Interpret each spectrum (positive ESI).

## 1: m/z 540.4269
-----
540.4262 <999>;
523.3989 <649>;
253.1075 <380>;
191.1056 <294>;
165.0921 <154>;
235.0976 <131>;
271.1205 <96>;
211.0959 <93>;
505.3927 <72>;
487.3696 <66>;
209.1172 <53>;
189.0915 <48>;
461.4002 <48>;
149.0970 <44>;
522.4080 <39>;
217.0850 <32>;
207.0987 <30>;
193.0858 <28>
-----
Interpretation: Best ion formula, uncertain: C31H58NO6+. RT = 3.5 min.
Assigned peaks: 540.4262 C31H58NO6+ precursor | 523.3989 C31H55O6+ (NH3 lost) | 505.3927 C31H53O5+ (H2O + NH3 lost) | 461.4002 C30H53O3+ (CH5NO3 lost) | 253.1075 C13H17O5+ | 235.0976 C13H15O4+ | 217.0850 C13H13O3+ | 211.0959 C11H15O4+ | 209.1172 C12H17O3+ | 193.0858 C11H13O3+ | 191.1056 C12H15O2+ | 189.0915 C12H13O2+ | 165.0921 C10H13O2+ | 149.0970 C10H13O+

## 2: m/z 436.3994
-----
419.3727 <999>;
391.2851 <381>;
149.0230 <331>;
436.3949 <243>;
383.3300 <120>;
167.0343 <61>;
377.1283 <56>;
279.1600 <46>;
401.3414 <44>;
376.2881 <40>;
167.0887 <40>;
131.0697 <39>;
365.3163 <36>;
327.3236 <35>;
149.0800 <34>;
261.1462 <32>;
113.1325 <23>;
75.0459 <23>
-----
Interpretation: Ion C24H54NO5+, likely [M+NH4]+ of C24H50O5; structure open. RT = 3.9 min.
Ranked candidates for C24H50O5 [M+NH4]+: CC(C)CCCCCCCCCCCCCCCOCC(O)COCC(O)CO: 0.27 | 3-(2-hydroxy-3-octadecoxypropoxy)propane-1,2-diol, CCCCCCCCCCCCCCCCCCOCC(O)COCC(O)CO: 0.26 | CCCCCCC(C)CCCCCCCCCCOCC(O)COCC(O)CO: 0.05 | CC(C)CCCCCCCCCCCCCCCOC(CO)COCC(O)CO: 0.04 | 2-[2-[2-(2-hexadecoxyethoxy)ethoxy]ethoxy]ethanol, CCCCCCCCCCCCCCCCOCCOCCOCCOCCO: 0.03 | not listed: 0.35
Assigned peaks: 436.3949 C24H54NO5+ precursor | 419.3727 C24H51O5+ (NH3 lost)

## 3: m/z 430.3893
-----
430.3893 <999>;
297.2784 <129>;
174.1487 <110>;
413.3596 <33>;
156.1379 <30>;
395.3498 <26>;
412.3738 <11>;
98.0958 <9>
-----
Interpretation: Composition C25H52NO4+; not identified further. RT = 4.0 min.
Assigned peaks: 430.3893 C25H52NO4+ precursor | 413.3596 C25H49O4+ (NH3 lost) | 395.3498 C25H47O3+ (H2O + NH3 lost) | 297.2784 C19H37O2+ | 174.1487 C9H20NO2+ | 156.1379 C9H18NO+ | 98.0958 C6H12N+

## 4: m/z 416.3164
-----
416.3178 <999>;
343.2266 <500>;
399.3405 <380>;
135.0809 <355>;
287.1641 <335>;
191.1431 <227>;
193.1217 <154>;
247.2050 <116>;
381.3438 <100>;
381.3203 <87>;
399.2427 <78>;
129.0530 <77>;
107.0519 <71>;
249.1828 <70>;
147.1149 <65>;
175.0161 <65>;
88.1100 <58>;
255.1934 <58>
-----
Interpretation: Composition C26H42NO3+; not identified further. Likely class: Benzene and substituted derivatives. RT = 4.3 min.
Ranked candidates for C26H38O3 [M+NH4]+: CC(C)(C)c1ccc(OCCCOCCCOc2ccc(C(C)(C)C)cc2)cc1 (in silico): 0.11 | not listed: 0.89
Assigned peaks: 416.3178 C26H42NO3+ precursor | 343.2266 C22H31O3+ (C4H11N lost) | 287.1641 C18H23O3+ | 255.1934 C15H27O3+ | 249.1828 C16H25O2+ | 247.2050 C17H27O+ | 193.1217 C12H17O2+ | 191.1431 C13H19O+ | 135.0809 C9H11O+

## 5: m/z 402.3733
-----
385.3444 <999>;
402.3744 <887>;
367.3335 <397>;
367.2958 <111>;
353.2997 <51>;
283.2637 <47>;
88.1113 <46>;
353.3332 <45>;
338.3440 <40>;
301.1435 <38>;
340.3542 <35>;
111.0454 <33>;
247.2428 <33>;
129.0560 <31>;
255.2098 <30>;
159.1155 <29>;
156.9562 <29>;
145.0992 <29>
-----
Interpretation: Composition C27H48NO+; not identified further. Likely class: Steroids and steroid derivatives. RT = 4.4 min.
Assigned peaks: 402.3744 C27H48NO+ precursor | 385.3444 C27H45O+ (NH3 lost) | 367.3335 C27H43+ (H2O + NH3 lost) | 88.1113 C5H14N+

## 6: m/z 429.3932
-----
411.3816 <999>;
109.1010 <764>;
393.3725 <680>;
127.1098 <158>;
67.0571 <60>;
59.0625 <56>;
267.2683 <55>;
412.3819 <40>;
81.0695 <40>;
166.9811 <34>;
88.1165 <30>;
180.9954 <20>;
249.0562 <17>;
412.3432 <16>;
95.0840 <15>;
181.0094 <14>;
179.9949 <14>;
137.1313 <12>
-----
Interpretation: Ion C26H53O4+, likely [M+H]+ of C26H52O4; structure open. RT = 4.6 min.
Assigned peaks: 411.3816 C26H51O3+ (H2O lost) | 393.3725 C26H49O2+ (2 H2O lost) | 267.2683 C18H35O+ | 109.1010 C8H13+

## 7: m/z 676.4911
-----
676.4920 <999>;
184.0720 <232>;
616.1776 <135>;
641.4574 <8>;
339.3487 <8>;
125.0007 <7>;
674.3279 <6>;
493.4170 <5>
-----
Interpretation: Fragments are those of a phosphatidylcholine. Mass fits PC 28:1, C36H70NO8P, as [M+H]+. RT = 4.6 min.
Assigned peaks: 676.4920 C36H71NO8P+ precursor | 184.0720 C5H15NO4P+

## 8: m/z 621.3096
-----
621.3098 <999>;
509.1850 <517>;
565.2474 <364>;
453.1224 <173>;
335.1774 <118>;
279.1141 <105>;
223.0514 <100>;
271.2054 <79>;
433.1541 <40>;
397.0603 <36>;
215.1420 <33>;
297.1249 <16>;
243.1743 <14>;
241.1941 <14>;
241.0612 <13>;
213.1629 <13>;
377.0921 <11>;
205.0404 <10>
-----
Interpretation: Ion C33H51O7P2+, likely [M+H]+ of C33H50O7P2; structure open. RT = 4.6 min.
Ranked candidates for C33H50O7P2 [M+H]+: CC(C)(C)c1ccc(OP2OCC3(CO2)COP(=O)(Oc2ccc(C(C)(C)C)cc2C(C)(C)C)OC3)c(C(C)(C)C)c1: 0.30 | CC(C)(C)c1ccc(OP2(=O)OCC3(CO2)COP(=O)(c2ccc(C(C)(C)C)cc2C(C)(C)C)OC3)c(C(C)(C)C)c1 (in silico): 0.04 | not listed: 0.66
Assigned peaks: 621.3098 C33H51O7P2+ precursor | 565.2474 C29H43O7P2+ (C4H8 lost) | 509.1850 C25H35O7P2+ | 453.1224 C21H27O7P2+ | 433.1541 C19H31O7P2+ | 397.0603 C17H19O7P2+ | 271.2054 C19H27O+ | 215.1420 C15H19O+

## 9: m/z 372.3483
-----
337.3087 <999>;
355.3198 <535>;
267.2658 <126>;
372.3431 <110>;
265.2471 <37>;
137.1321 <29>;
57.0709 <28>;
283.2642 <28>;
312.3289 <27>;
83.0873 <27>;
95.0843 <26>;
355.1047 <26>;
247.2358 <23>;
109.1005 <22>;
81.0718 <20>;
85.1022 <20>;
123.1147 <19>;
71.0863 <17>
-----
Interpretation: Composition C22H46NO3+; not identified further. RT = 4.6 min.
Assigned peaks: 372.3431 C22H46NO3+ precursor | 355.3198 C22H43O3+ (NH3 lost) | 337.3087 C22H41O2+ (H2O + NH3 lost) | 267.2658 C18H35O+

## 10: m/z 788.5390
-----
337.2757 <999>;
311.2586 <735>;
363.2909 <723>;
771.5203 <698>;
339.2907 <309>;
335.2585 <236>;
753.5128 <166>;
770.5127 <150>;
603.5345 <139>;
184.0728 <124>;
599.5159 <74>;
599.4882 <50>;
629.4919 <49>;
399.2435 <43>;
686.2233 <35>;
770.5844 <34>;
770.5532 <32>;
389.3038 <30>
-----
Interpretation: Ion C42H79NO10P+, likely [M+NH4]+ of C42H75O10P; structure open. Likely class: Glycerophospholipids. RT = 4.9 min.
Assigned peaks: 771.5203 C42H76O10P+ (NH3 lost) | 753.5128 C42H74O9P+ (H2O + NH3 lost) | 629.4919 C36H70O6P+ | 603.5345 C39H71O4+ | 599.5159 C36H72O4P+ | 599.4882 C35H67O7+ | 363.2909 C23H39O3+ | 339.2907 C21H39O3+ | 337.2757 C21H37O3+ | 335.2585 C21H35O3+ | 311.2586 C19H35O3+ | 184.0728 C5H15NO4P+

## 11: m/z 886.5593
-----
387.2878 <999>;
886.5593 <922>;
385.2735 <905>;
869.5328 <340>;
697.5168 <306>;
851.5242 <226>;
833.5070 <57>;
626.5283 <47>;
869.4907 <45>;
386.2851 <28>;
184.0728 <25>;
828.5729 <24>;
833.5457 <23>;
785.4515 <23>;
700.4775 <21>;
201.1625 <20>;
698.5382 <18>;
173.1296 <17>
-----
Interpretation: Fragments are those of a phosphatidylglycerol (or its isomer BMP). Mass fits PG 44:11, C50H77O10P, as [M+NH4]+. RT = 5.1 min.
Assigned peaks: 886.5593 C50H81NO10P+ precursor | 869.5328 C50H78O10P+ (NH3 lost) | 851.5242 C50H76O9P+ (H2O + NH3 lost) | 833.5070 C50H74O8P+ (2 H2O + NH3 lost) | 387.2878 C25H39O3+

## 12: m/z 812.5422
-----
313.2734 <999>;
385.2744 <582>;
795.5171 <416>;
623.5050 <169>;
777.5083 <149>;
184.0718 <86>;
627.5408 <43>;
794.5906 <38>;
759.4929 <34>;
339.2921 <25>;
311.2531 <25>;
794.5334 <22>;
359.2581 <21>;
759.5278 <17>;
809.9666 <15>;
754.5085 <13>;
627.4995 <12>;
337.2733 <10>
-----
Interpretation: Composition C44H79NO10P+; not identified further. Likely class: Glycerophospholipids. RT = 5.1 min.
Assigned peaks: 795.5171 C44H76O10P+ (NH3 lost) | 777.5083 C44H74O9P+ (H2O + NH3 lost) | 313.2734 C19H37O3+ | 184.0718 C5H15NO4P+

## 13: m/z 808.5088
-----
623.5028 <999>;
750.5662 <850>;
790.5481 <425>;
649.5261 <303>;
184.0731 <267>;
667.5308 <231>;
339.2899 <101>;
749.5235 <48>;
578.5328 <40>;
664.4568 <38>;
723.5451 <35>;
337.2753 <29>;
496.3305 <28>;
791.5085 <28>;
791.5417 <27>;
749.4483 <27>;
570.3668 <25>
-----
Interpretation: Level 3: PS 38:6 | C44H74NO10P | [M+H]+. RT = 5.1 min.
Assigned peaks: 667.5308 C43H71O5+ | 578.5328 C40H68NO+ | 339.2899 C21H39O3+

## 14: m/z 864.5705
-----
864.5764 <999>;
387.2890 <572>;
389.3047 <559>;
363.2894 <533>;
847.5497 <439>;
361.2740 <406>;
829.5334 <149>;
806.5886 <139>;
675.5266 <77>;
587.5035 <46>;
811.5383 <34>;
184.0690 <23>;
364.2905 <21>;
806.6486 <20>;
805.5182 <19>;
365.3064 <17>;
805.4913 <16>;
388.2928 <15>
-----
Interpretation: Best ion formula, uncertain: C48H83NO10P+. RT = 5.2 min.
Assigned peaks: 864.5764 C48H83NO10P+ precursor | 847.5497 C48H80O10P+ (NH3 lost) | 829.5334 C48H78O9P+ (H2O + NH3 lost) | 587.5035 C38H67O4+ | 389.3047 C25H41O3+ | 387.2890 C25H39O3+ | 363.2894 C23H39O3+ | 361.2740 C23H37O3+

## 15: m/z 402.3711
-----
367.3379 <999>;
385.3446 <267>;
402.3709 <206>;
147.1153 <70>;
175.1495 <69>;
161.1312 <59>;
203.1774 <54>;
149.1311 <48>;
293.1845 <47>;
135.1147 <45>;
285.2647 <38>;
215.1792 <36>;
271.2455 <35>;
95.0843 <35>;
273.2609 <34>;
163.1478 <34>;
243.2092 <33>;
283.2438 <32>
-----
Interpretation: Composition C27H48NO+; not identified further. RT = 5.3 min.
Assigned peaks: 402.3709 C27H48NO+ precursor | 385.3446 C27H45O+ (NH3 lost) | 367.3379 C27H43+ (H2O + NH3 lost) | 175.1495 C13H19+ | 161.1312 C12H17+ | 149.1311 C11H17+

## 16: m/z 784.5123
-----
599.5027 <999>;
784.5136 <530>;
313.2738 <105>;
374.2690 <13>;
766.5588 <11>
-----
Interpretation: Composition C42H75NO10P+; not identified further. Likely class: Glycerophospholipids. RT = 5.4 min.
Assigned peaks: 784.5136 C42H75NO10P+ precursor | 599.5027 C39H67O4+ | 313.2738 C19H37O3+

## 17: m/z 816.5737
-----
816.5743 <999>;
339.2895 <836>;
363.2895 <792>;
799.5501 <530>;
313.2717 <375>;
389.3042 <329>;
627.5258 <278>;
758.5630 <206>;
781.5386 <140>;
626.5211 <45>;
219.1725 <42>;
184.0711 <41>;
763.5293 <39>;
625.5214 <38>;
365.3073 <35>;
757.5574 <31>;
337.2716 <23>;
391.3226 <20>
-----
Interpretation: Composition C44H83NO10P+; not identified further. RT = 5.6 min.
Assigned peaks: 816.5743 C44H83NO10P+ precursor | 799.5501 C44H80O10P+ (NH3 lost) | 781.5386 C44H78O9P+ (H2O + NH3 lost) | 763.5293 C44H76O8P+ (2 H2O + NH3 lost) | 758.5630 C42H81NO8P+ (C2H2O2 lost) | 389.3042 C25H41O3+ | 363.2895 C23H39O3+ | 339.2895 C21H39O3+ | 313.2717 C19H37O3+ | 219.1725 C15H23O+

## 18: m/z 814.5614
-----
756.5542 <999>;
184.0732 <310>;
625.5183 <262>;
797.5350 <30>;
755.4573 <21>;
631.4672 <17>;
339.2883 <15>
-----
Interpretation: Composition C44H81NO10P+; not identified further. RT = 5.6 min.
Assigned peaks: 756.5542 C42H79NO8P+ (C2H2O2 lost) | 184.0732 C5H15NO4P+

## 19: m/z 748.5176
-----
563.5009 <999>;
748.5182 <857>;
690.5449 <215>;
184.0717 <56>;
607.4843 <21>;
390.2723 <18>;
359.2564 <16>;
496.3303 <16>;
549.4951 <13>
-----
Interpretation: Composition C39H75NO10P+; not identified further. Likely class: Glycerophospholipids. RT = 5.7 min.
Assigned peaks: 748.5182 C39H75NO10P+ precursor | 563.5009 C36H67O4+ | 184.0717 C5H15NO4P+

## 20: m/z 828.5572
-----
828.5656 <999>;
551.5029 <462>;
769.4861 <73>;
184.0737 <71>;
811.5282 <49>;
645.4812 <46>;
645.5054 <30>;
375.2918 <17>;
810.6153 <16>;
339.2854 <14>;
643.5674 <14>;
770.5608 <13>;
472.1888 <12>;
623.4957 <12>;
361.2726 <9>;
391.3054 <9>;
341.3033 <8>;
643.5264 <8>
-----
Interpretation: Lipid: PI 32:0 (C41H79O13P, [M+NH4]+). RT = 5.7 min.
Assigned peaks: 828.5656 C41H83NO13P+ precursor | 811.5282 C41H80O13P+ (NH3 lost) | 769.4861 C38H74O13P+ (C3H9N lost) | 551.5029 C35H67O4+

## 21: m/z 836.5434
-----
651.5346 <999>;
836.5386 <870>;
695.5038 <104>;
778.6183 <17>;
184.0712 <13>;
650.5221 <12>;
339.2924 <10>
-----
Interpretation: Fragments are those of a phosphatidylserine. Mass fits PS 40:6, C46H78NO10P, as [M+H]+. RT = 5.7 min

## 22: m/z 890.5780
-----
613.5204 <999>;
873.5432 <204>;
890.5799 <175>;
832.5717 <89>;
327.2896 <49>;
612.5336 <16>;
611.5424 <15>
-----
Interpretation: Level 3: PI 37:4 | C46H81O13P | [M+NH4]+. Only the total of carbons and double bonds is known. RT = 5.7 min.
Assigned peaks: 890.5799 C46H85NO13P+ precursor | 873.5432 C46H82O13P+ (NH3 lost) | 613.5204 C40H69O4+ | 327.2896 C20H39O3+

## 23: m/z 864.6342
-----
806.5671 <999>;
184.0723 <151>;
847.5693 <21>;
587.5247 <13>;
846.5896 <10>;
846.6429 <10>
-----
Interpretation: Not annotated. RT = 5.7 min

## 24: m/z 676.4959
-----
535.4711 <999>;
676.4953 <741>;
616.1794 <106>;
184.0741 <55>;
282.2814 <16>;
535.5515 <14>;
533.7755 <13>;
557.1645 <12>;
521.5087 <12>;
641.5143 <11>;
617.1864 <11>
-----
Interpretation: Composition C36H71NO8P+; not identified further. RT = 5.9 min.
Assigned peaks: 676.4953 C36H71NO8P+ precursor | 535.4711 C34H63O4+

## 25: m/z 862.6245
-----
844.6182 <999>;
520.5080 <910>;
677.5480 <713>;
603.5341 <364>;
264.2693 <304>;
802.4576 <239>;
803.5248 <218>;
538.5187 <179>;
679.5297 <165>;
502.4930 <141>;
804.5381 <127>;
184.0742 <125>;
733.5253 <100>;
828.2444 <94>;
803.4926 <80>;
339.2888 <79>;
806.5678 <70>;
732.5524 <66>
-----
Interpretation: Ion C46H88NO13+, likely [M+H]+ of C46H87NO13; structure open. Likely class: Sphingolipids. RT = 5.9 min.
Assigned peaks: 844.6182 C46H86NO12+ (H2O lost) | 806.5678 C42H80NO13+ (C4H8 lost) | 733.5253 C43H73O9+ | 679.5297 C37H75O10+ | 603.5341 C39H71O4+ | 538.5187 C34H68NO3+ | 520.5080 C34H66NO2+ | 339.2888 C21H39O3+ | 264.2693 C18H34N+ | 184.0742 C12H10NO+

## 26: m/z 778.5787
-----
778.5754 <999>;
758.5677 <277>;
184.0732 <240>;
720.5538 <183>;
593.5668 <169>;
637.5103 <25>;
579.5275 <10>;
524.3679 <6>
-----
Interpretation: Formula only (level 4): ion C45H81NO7P+; adduct uncertain. RT = 6.1 min.
Assigned peaks: 778.5754 C45H81NO7P+ precursor | 593.5668 C42H73O+ | 184.0732 C5H15NO4P+

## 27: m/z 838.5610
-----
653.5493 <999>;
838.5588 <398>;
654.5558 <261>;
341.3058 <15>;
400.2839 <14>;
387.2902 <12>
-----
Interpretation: phosphatidylserine; PS 40:5; C46H80NO10P; [M+H]+. RT = 6.1 min.
Assigned peaks: 838.5588 C46H81NO10P+ precursor | 654.5558 C39H77NO4P+

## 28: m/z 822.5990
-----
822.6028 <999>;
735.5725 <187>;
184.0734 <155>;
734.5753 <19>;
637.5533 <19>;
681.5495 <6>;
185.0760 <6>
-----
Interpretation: Composition C47H85NO8P+; not identified further. Likely class: Glycerophospholipids. RT = 6.4 min.
Assigned peaks: 822.6028 C47H85NO8P+ precursor | 184.0734 C5H15NO4P+

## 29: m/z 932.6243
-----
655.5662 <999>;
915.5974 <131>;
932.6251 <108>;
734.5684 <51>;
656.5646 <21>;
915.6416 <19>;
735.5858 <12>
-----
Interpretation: phosphatidylinositol; PI 40:4; C49H87O13P; [M+NH4]+. RT = 6.4 min.
Assigned peaks: 932.6251 C49H91NO13P+ precursor | 915.5974 C49H88O13P+ (NH3 lost) | 655.5662 C43H75O4+

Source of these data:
Run type: pooled QC
Method: QTOF positive mode
Dataset: Metabolomics Workbench ST000684 - GNPS - Effect of fatty acids on macrophage (wild type versus knockout) lipid levels
